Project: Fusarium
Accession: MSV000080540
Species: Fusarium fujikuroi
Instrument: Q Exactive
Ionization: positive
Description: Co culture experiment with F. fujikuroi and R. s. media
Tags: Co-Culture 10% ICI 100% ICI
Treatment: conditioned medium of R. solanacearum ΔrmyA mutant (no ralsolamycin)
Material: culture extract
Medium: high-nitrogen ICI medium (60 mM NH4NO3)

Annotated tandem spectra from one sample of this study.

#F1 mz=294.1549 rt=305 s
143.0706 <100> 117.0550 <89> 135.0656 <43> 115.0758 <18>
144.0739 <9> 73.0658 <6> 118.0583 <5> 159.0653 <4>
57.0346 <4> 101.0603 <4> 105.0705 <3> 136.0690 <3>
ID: Main product ions: 135.0656 C5H11O4+, 117.0550 C5H9O3+. Likely formula C12H20O7 ([M+NH4]+, ion C12H24NO7+). Estimated probability 0.92.

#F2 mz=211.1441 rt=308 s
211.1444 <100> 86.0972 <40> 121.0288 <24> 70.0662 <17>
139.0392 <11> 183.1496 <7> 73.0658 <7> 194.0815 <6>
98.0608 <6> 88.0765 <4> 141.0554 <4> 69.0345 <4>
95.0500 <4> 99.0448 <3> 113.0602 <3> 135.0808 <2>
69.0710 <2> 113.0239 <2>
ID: Fragments: 183.1496 C10H19N2O+, 86.0972 C5H12N+, 70.0662 C4H8N+. Ion formula C11H19N2O2+; adduct and structure open. Likely class: Carboxylic acids and derivatives. Estimated probability 0.99.

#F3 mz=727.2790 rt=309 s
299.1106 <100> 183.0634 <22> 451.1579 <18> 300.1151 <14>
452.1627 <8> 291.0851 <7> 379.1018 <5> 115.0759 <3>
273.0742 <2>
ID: Unassigned.

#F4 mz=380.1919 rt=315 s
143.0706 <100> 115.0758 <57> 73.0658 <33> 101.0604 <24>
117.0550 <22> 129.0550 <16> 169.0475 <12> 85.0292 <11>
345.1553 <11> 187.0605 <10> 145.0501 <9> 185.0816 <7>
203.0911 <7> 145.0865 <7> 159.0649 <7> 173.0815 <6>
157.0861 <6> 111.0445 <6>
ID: Main product ions: 129.0550 C6H9O3+, 117.0550 C5H9O3+, 115.0758 C6H11O2+, 101.0604 C5H9O2+, 85.0292 C4H5O2+, 73.0658 C4H9O+. Likely formula C16H26O9 ([M+NH4]+, ion C16H30NO9+). Estimated probability 0.90.

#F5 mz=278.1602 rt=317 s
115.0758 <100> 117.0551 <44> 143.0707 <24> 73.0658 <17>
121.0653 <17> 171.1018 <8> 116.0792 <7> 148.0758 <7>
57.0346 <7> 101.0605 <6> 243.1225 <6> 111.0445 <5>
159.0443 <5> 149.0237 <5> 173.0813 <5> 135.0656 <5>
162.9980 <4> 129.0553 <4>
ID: Likely formula C12H20O6 ([M+NH4]+, ion C12H24NO6+). Another ion of the same compound would help confirm this. Estimated probability 0.91.

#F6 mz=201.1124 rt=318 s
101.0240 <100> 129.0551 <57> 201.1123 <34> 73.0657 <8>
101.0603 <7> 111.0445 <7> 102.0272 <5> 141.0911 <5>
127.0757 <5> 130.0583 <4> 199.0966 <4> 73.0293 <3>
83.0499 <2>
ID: Peaks explained: 129.0551 C6H9O3+, 101.0603 C5H9O2+, 101.0240 C4H5O3+, 73.0657 C4H9O+. Ion formula C10H17O4+; adduct and structure open. Estimated probability 0.94.

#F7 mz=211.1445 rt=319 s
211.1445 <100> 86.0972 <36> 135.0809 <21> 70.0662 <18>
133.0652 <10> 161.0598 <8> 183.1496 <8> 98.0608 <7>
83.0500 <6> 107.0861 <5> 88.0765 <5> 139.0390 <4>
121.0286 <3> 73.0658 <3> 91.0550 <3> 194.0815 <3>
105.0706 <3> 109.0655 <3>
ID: Ion formula C11H19N2O2+; adduct and structure open. Likely class: Carboxylic acids and derivatives. Estimated probability 0.92.

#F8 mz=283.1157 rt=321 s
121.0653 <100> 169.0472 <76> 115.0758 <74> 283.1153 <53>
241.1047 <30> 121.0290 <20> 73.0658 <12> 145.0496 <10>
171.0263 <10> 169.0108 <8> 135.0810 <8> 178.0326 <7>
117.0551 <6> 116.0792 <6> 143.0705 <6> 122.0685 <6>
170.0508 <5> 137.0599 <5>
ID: Fragments: 169.0472 C6H10NaO4+, 121.0653 C8H9O+, 115.0758 C6H11O2+. Likely formula C12H20O6 ([M+Na]+, ion C12H20NaO6+). Estimated probability 0.99.
